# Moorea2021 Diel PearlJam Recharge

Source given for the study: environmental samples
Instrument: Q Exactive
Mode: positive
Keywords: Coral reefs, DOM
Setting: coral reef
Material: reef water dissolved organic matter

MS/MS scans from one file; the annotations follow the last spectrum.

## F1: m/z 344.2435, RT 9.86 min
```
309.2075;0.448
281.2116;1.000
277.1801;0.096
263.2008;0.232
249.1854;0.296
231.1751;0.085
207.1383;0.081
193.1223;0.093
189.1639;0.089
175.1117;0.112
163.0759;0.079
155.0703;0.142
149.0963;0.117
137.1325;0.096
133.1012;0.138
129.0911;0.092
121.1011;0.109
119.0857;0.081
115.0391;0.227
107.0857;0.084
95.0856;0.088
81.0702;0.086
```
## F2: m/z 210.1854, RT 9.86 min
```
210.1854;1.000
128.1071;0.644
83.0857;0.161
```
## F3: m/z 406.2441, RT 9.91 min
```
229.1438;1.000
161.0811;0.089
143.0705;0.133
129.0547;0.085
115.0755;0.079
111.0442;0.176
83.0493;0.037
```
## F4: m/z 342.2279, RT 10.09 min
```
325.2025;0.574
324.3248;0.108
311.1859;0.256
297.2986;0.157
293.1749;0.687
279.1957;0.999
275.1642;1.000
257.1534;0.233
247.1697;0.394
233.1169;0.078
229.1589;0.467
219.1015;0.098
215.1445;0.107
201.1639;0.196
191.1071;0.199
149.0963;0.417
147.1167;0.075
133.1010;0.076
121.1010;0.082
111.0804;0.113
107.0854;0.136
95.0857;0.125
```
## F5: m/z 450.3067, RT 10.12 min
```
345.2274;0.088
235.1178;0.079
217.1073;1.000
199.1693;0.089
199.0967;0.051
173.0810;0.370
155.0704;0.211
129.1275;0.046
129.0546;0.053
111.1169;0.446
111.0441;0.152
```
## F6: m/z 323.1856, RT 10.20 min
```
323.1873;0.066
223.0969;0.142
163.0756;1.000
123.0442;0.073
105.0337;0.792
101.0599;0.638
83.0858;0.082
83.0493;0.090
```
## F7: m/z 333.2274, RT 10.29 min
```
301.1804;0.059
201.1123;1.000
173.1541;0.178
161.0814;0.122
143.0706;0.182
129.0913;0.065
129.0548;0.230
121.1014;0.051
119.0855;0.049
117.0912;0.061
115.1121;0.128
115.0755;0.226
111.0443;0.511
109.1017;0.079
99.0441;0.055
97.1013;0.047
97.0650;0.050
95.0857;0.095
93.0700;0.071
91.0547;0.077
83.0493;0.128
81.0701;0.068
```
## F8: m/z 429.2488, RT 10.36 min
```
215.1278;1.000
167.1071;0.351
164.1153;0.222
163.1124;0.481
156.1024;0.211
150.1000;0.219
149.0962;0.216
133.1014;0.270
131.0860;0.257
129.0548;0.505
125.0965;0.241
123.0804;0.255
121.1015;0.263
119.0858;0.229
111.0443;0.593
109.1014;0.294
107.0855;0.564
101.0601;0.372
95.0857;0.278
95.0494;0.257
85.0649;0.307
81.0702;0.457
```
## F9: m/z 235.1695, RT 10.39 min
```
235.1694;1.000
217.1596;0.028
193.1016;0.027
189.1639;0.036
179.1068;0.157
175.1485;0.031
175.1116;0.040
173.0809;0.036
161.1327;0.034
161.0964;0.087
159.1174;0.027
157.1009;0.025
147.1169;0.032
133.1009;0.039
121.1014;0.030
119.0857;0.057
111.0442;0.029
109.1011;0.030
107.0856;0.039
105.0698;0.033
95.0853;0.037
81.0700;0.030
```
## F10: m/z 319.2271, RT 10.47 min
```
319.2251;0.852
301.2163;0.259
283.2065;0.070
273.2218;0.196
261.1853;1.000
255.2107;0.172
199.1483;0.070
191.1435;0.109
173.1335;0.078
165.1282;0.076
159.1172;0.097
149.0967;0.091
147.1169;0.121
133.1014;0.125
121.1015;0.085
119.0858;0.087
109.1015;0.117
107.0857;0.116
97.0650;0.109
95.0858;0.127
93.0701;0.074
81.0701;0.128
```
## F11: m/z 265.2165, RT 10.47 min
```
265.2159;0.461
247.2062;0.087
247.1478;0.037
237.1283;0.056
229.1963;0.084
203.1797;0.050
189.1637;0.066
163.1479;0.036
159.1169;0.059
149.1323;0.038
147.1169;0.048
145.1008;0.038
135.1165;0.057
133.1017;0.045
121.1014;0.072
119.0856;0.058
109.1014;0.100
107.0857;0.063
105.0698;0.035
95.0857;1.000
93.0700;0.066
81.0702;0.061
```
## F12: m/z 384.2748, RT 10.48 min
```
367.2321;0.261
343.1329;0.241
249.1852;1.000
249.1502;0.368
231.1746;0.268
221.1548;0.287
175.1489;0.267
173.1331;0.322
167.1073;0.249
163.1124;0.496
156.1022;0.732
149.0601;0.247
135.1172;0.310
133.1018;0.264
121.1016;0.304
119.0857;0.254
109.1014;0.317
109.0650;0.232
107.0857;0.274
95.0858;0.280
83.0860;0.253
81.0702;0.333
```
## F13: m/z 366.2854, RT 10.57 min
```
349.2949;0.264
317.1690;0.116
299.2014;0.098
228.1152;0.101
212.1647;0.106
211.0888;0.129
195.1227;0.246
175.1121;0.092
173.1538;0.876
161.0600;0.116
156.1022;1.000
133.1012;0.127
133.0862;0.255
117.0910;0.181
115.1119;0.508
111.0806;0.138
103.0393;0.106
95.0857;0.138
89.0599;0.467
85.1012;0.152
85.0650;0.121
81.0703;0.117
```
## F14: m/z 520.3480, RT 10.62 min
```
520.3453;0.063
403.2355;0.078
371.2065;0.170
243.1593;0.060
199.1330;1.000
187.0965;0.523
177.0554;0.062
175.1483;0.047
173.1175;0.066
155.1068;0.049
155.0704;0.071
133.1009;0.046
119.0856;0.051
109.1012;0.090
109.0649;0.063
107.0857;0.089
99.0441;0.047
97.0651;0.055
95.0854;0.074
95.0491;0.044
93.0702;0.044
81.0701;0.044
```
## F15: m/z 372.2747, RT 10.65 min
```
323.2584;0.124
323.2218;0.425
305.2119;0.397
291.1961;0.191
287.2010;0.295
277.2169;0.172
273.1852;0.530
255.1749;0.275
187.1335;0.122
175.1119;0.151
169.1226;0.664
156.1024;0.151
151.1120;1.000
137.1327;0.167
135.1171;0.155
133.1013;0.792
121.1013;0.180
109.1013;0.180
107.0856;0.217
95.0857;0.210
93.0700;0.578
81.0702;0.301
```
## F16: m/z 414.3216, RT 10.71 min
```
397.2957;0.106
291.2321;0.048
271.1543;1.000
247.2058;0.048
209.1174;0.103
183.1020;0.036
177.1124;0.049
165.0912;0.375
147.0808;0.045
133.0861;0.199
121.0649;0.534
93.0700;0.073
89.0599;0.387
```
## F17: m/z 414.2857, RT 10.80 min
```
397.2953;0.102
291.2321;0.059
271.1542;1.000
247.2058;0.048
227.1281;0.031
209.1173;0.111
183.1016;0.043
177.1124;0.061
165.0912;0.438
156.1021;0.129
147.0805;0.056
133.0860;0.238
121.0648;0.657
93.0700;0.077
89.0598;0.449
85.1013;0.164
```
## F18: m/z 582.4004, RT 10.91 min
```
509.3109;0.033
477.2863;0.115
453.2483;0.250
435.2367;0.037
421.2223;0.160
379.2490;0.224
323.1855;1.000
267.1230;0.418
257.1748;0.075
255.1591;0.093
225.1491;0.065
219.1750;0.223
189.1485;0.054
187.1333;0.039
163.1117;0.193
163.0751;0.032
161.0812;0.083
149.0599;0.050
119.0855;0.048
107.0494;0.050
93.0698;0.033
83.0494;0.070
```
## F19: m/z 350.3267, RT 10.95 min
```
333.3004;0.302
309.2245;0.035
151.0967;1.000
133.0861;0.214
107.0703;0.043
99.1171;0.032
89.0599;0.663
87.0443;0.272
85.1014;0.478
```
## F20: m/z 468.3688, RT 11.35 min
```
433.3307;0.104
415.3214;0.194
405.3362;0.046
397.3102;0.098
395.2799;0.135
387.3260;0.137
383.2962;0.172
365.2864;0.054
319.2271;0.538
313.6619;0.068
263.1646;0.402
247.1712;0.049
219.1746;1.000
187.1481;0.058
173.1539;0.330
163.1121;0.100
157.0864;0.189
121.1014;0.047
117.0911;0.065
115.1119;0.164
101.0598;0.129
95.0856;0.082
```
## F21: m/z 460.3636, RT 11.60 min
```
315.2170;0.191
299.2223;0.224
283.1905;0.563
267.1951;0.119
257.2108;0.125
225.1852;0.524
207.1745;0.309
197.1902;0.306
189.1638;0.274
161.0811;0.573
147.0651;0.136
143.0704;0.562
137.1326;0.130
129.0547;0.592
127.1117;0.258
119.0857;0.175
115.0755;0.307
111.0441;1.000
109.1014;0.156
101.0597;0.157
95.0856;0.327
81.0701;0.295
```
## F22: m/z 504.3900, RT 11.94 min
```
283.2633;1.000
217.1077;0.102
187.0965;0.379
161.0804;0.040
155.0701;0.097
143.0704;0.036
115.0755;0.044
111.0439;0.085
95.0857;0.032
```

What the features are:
F1 (344.2435): C18H34NO5+; most likely C18H30O5 as [M+NH4]+. No structure assigned.
Peak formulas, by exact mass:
  81.0702 C6H9+
  95.0856 C7H11+
  107.0857 C8H11+
  115.0391 C5H7O3+
  119.0857 C9H11+
  121.1011 C9H13+
  129.0911 C7H13O2+
  133.1012 C10H13+
  137.1325 C10H17+
  149.0963 C10H13O+
  155.0703 C8H11O3+
  163.0759 C10H11O2+
  175.1117 C12H15O+
  189.1639 C14H21+
  231.1751 C16H23O+
  249.1854 C16H25O2+
  263.2008 C17H27O2+
  277.1801 C17H25O3+
  281.2116 C17H29O3+
  309.2075 C18H29O4+
F2 (210.1854): C13H24NO+; most likely C13H23NO as [M+H]+. No structure assigned.
Peak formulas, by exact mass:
  83.0857 C6H11+
  128.1071 C7H14NO+
  210.1854 precursor
F3 (406.2441): C19H36NO8+; most likely C19H32O8 as [M+NH4]+. No structure assigned.
Peak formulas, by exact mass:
  111.0442 C6H7O2+
  115.0755 C6H11O2+
  129.0547 C6H9O3+
  143.0705 C7H11O3+
  161.0811 C7H13O4+
  229.1438 C12H21O4+
Possible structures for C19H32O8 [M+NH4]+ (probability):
  COC(=O)CCCCC(=O)OCC(C)(C)COC(=O)CCCCC(=O)OC (in silico) (0.12)
  none of these (0.88)
F4 (342.2279): C18H32NO5+; most likely C18H28O5 as [M+NH4]+. No structure assigned.
Peak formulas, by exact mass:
  95.0857 C7H11+
  107.0854 C8H11+
  111.0804 C7H11O+
  121.1010 C9H13+
  133.1010 C10H13+
  147.1167 C11H15+
  149.0963 C10H13O+
  201.1639 C15H21+
  229.1589 C16H21O+
  247.1697 C16H23O2+
  257.1534 C17H21O2+
  275.1642 C17H23O3+
  279.1957 C17H27O3+
  293.1749 C17H25O4+
  311.1859 C17H27O5+
  325.2025 C18H29O5+
F5 (450.3067): C22H44NO8+; most likely C22H40O8 as [M+NH4]+. No structure assigned.
Peak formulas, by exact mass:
  111.0441 C6H7O2+
  111.1169 C8H15+
  129.0546 C6H9O3+
  129.1275 C8H17O+
  155.0704 C8H11O3+
  173.0810 C8H13O4+
  199.0967 C10H15O4+
  199.1693 C12H23O2+
  217.1073 C10H17O5+
  235.1178 C10H19O6+
  345.2274 C18H33O6+
F6 (323.1856): Best ion formula, uncertain: C18H27O5+.
Peak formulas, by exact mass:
  83.0493 C5H7O+
  83.0858 C6H11+
  101.0599 C5H9O2+
  105.0337 C7H5O+
  123.0442 C7H7O2+
  163.0756 C10H11O2+
  223.0969 C12H15O4+
  323.1873 precursor
F7 (333.2274): C17H33O6+; most likely C17H32O6 as [M+H]+. No structure assigned.
Peak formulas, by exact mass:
  81.0701 C6H9+
  83.0493 C5H7O+
  91.0547 C7H7+
  93.0700 C7H9+
  95.0857 C7H11+
  97.0650 C6H9O+
  97.1013 C7H13+
  99.0441 C5H7O2+
  109.1017 C8H13+
  111.0443 C6H7O2+
  115.0755 C6H11O2+
  115.1121 C7H15O+
  117.0912 C6H13O2+
  119.0855 C9H11+
  121.1014 C9H13+
  129.0548 C6H9O3+
  129.0913 C7H13O2+
  143.0706 C7H11O3+
  161.0814 C7H13O4+
  173.1541 C10H21O2+
  201.1123 C10H17O4+
F8 (429.2488): Ion formula C22H37O8+; adduct and structure open.
Peak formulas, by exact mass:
  81.0702 C6H9+
  85.0649 C5H9O+
  95.0494 C6H7O+
  95.0857 C7H11+
  101.0601 C5H9O2+
  107.0855 C8H11+
  109.1014 C8H13+
  111.0443 C6H7O2+
  119.0858 C9H11+
  121.1015 C9H13+
  123.0804 C8H11O+
  125.0965 C8H13O+
  129.0548 C6H9O3+
  131.0860 C10H11+
  133.1014 C10H13+
  149.0962 C10H13O+
  163.1124 C11H15O+
  167.1071 C10H15O2+
  215.1278 C11H19O4+
F9 (235.1695): C15H23O2+; most likely C15H22O2 as [M+H]+. No structure assigned.
Peak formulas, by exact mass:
  81.0700 C6H9+
  95.0853 C7H11+
  105.0698 C8H9+
  107.0856 C8H11+
  109.1011 C8H13+
  111.0442 C6H7O2+
  119.0857 C9H11+
  121.1014 C9H13+
  133.1009 C10H13+
  147.1169 C11H15+
  157.1009 C12H13+
  159.1174 C12H15+
  161.0964 C11H13O+
  161.1327 C12H17+
  175.1116 C12H15O+
  175.1485 C13H19+
  179.1068 C11H15O2+
  189.1639 C14H21+
  217.1596 C15H21O+
  235.1694 precursor
Possible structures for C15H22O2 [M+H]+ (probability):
  Valerenic acid, CC(=CC1CCC(C)C2CCC(C)=C12)C(=O)O (0.45)
  CC1CCC2C(C(=O)O)=CC3CC(C)(C)CC132 (0.04)
  none of these (0.51)
F10 (319.2271): Unknown.
F11 (265.2165): Ion formula C17H29O2+; adduct and structure open.
Peak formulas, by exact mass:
  81.0702 C6H9+
  93.0700 C7H9+
  95.0857 C7H11+
  107.0857 C8H11+
  109.1014 C8H13+
  119.0856 C9H11+
  121.1014 C9H13+
  133.1017 C10H13+
  135.1165 C10H15+
  147.1169 C11H15+
  189.1637 C14H21+
  203.1797 C15H23+
  229.1963 C17H25+
  247.2062 C17H27O+
  265.2159 precursor
F12 (384.2748): Ion formula C21H38NO5+; adduct and structure open.
Peak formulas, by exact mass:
  81.0702 C6H9+
  83.0860 C6H11+
  95.0858 C7H11+
  107.0857 C8H11+
  109.0650 C7H9O+
  109.1014 C8H13+
  119.0857 C9H11+
  121.1016 C9H13+
  133.1018 C10H13+
  135.1172 C10H15+
  149.0601 C9H9O2+
  156.1022 C8H14NO2+
  163.1124 C11H15O+
  167.1073 C10H15O2+
  173.1331 C13H17+
  175.1489 C13H19+
  221.1548 C14H21O2+
  249.1852 C16H25O2+
F13 (366.2854): Ion formula C18H40NO6+; adduct and structure open.
Peak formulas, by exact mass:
  81.0703 C6H9+
  85.0650 C5H9O+
  85.1012 C6H13+
  89.0599 C4H9O2+
  95.0857 C7H11+
  103.0393 C4H7O3+
  111.0806 C7H11O+
  115.1119 C7H15O+
  117.0910 C6H13O2+
  133.0862 C6H13O3+
  133.1012 C10H13+
  156.1022 C8H14NO2+
  173.1538 C10H21O2+
  175.1121 C12H15O+
  195.1227 C8H19O5+
F14 (520.3480): C26H50NO9+; most likely C26H46O9 as [M+NH4]+. No structure assigned.
Peak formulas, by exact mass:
  81.0701 C6H9+
  93.0702 C7H9+
  95.0491 C6H7O+
  95.0854 C7H11+
  97.0651 C6H9O+
  99.0441 C5H7O2+
  107.0857 C8H11+
  109.0649 C7H9O+
  109.1012 C8H13+
  119.0856 C9H11+
  133.1009 C10H13+
  155.0704 C8H11O3+
  155.1068 C9H15O2+
  173.1175 C9H17O3+
  175.1483 C13H19+
  177.0554 C10H9O3+
  187.0965 C9H15O4+
  199.1330 C11H19O3+
  243.1593 C13H23O4+
  520.3453 precursor
F15 (372.2747): C20H38NO5+; most likely C20H34O5 as [M+NH4]+. No structure assigned.
Peak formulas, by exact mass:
  81.0702 C6H9+
  93.0700 C7H9+
  95.0857 C7H11+
  107.0856 C8H11+
  109.1013 C8H13+
  121.1013 C9H13+
  133.1013 C10H13+
  135.1171 C10H15+
  137.1327 C10H17+
  151.1120 C10H15O+
  156.1024 C8H14NO2+
  169.1226 C10H17O2+
  175.1119 C12H15O+
  187.1335 C10H19O3+
  255.1749 C18H23O+
  273.1852 C18H25O2+
  277.2169 C18H29O2+
  287.2010 C19H27O2+
  291.1961 C18H27O3+
  305.2119 C19H29O3+
  323.2218 C19H31O4+
F16 (414.3216): Ion formula C23H44NO5+; adduct and structure open.
Peak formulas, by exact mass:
  93.0700 C7H9+
  121.0649 C8H9O+
  147.0808 C10H11O+
  165.0912 C10H13O2+
  209.1174 C12H17O3+
  271.1543 C14H23O5+
  397.2957 C23H41O5+
F17 (414.2857): Ion formula C22H40NO6+; adduct and structure open.
Peak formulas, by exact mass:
  85.1013 C6H13+
  93.0700 C7H9+
  121.0648 C8H9O+
  147.0805 C10H11O+
  156.1021 C8H14NO2+
  165.0912 C10H13O2+
  183.1016 C10H15O3+
  209.1173 C12H17O3+
  247.2058 C17H27O+
  271.1542 C14H23O5+
  291.2321 C19H31O2+
F18 (582.4004): C32H56NO8+; most likely C32H52O8 as [M+NH4]+. No structure assigned.
Peak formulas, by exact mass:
  83.0494 C5H7O+
  107.0494 C7H7O+
  119.0855 C9H11+
  149.0599 C9H9O2+
  161.0812 C7H13O4+
  163.1117 C11H15O+
  189.1485 C10H21O3+
  219.1750 C15H23O+
  225.1491 C13H21O3+
  255.1591 C14H23O4+
  257.1748 C14H25O4+
  267.1230 C14H19O5+
  323.1855 C18H27O5+
  379.2490 C22H35O5+
  453.2483 C24H37O8+
F19 (350.3267): C19H44NO4+; most likely C19H40O4 as [M+NH4]+. No structure assigned. Likely class: Organooxygen compounds.
Peak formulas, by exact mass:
  85.1014 C6H13+
  87.0443 C4H7O2+
  107.0703 C4H11O3+
  151.0967 C6H15O4+
  333.3004 C19H41O4+
Possible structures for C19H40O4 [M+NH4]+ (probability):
  2-[2-(2-tridecoxyethoxy)ethoxy]ethanol, CCCCCCCCCCCCCOCCOCCOCCO (0.46)
  2-[2-[2-(11-methyldodecoxy)ethoxy]ethoxy]ethanol, CC(C)CCCCCCCCCCOCCOCCOCCO (0.05)
  CCCCCCCCCCCCOCCCOCCOCCO (in silico) (0.03)
  none of these (0.46)
F20 (468.3688): C27H50NO5+; most likely C27H46O5 as [M+NH4]+. No structure assigned.
Peak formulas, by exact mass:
  95.0856 C7H11+
  101.0598 C5H9O2+
  115.1119 C7H15O+
  117.0911 C6H13O2+
  121.1014 C9H13+
  157.0864 C8H13O3+
  163.1121 C11H15O+
  173.1539 C10H21O2+
  187.1481 C14H19+
  219.1746 C15H23O+
  383.2962 C26H39O2+
  387.3260 C26H43O2+
  395.2799 C23H39O5+
  397.3102 C27H41O2+
  405.3362 C26H45O3+
  415.3214 C27H43O3+
  433.3307 C27H45O4+
F21 (460.3636): C25H50NO6+; most likely C25H46O6 as [M+NH4]+. No structure assigned.
Peak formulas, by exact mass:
  81.0701 C6H9+
  95.0856 C7H11+
  101.0597 C5H9O2+
  109.1014 C8H13+
  111.0441 C6H7O2+
  115.0755 C6H11O2+
  119.0857 C9H11+
  127.1117 C8H15O+
  129.0547 C6H9O3+
  137.1326 C10H17+
  143.0704 C7H11O3+
  147.0651 C6H11O4+
  161.0811 C7H13O4+
  189.1638 C14H21+
  197.1902 C13H25O+
  207.1745 C14H23O+
  225.1852 C14H25O2+
  257.2108 C15H29O3+
  299.2223 C17H31O4+
  315.2170 C17H31O5+
F22 (504.3900): C27H54NO7+; most likely C27H50O7 as [M+NH4]+. No structure assigned. Likely class: Fatty Acyls.
Peak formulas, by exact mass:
  111.0439 C6H7O2+
  115.0755 C6H11O2+
  155.0701 C8H11O3+
  187.0965 C9H15O4+
  217.1077 C10H17O5+
  283.2633 C18H35O2+
